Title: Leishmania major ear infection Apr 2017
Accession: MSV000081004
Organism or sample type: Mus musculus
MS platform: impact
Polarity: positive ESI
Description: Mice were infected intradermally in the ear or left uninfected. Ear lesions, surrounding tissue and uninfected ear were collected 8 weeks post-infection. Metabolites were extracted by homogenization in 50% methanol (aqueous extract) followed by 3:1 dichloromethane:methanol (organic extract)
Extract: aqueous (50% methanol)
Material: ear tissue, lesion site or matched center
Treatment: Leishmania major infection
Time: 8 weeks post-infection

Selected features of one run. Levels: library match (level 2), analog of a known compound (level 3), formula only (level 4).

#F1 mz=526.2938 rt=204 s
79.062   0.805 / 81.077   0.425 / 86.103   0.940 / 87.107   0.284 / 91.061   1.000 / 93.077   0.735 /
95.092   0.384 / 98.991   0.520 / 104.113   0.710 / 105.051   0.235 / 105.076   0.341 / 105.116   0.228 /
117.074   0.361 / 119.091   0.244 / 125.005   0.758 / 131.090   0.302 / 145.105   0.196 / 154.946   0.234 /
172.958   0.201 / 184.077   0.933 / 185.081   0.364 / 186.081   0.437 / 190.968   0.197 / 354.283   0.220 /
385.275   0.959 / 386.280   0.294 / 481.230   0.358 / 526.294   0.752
The ion is best explained as C27H45NO7P+.
Annotated peaks: m/z 184.077 C12H10NO+; m/z 354.283 C24H36NO+; m/z 385.275 C25H37O3+; m/z 526.294 C27H45NO7P+ (precursor)

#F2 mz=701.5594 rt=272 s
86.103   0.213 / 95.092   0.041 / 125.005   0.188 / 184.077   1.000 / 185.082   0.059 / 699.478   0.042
Lipid SM 34:2;O2 (C39H77N2O6P, [M+H]+); chains and positions are not fixed. (p = 0.92).
Annotated peaks: m/z 184.077 C12H10NO+

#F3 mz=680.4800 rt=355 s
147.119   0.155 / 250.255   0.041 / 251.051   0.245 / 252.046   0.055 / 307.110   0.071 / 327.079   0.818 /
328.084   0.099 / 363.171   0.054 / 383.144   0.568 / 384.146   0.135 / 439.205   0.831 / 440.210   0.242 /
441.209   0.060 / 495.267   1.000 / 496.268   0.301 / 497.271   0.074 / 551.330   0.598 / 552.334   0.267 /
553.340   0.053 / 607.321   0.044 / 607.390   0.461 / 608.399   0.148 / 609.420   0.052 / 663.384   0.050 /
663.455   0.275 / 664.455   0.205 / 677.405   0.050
Composition C42H67NO4P+; not identified further. Class: Organic phosphoric acids and derivatives. (p = 0.94).
Annotated peaks: m/z 250.255 C17H32N+; m/z 307.110 C16H20O4P+; m/z 363.171 C20H28O4P+; m/z 383.144 C22H24O4P+; m/z 439.205 C26H32O4P+; m/z 495.267 C30H40O4P+; m/z 551.330 C34H48O4P+; m/z 607.390 C38H56O4P+ loss of C4H11N; m/z 663.455 C42H64O4P+ loss of NH3; m/z 664.455 C41H63NO4P+ loss of CH4

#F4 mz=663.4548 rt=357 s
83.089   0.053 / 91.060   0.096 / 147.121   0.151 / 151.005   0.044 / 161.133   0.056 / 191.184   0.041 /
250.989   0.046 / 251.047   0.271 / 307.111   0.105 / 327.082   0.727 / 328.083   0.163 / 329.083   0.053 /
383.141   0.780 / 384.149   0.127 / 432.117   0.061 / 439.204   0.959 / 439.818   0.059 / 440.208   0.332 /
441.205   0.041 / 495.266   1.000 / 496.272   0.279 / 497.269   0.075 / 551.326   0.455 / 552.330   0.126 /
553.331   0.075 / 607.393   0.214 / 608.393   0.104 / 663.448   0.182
Formula C42H63O4P, ion [M+H]+. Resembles Tris(2,4-di-tert-butylphenyl)phosphate (CC(C)(C)c1ccc(OP(=O)(Oc2ccc(C(C)(C)C)cc2C(C)(C)C)Oc2ccc(C(C)(C)C)cc2C(C)(C)C)c(C(C)(C)C)c1) but not peak for peak; possibly an isomer. Compound class: Organic acids and derivatives / Organic phosphoric acids and derivatives. Possibly an in-source product of F3.
Annotated peaks: m/z 383.141 C22H24O4P+; m/z 439.204 C26H32O4P+; m/z 495.266 C30H40O4P+; m/z 607.393 C38H56O4P+ loss of C4H8
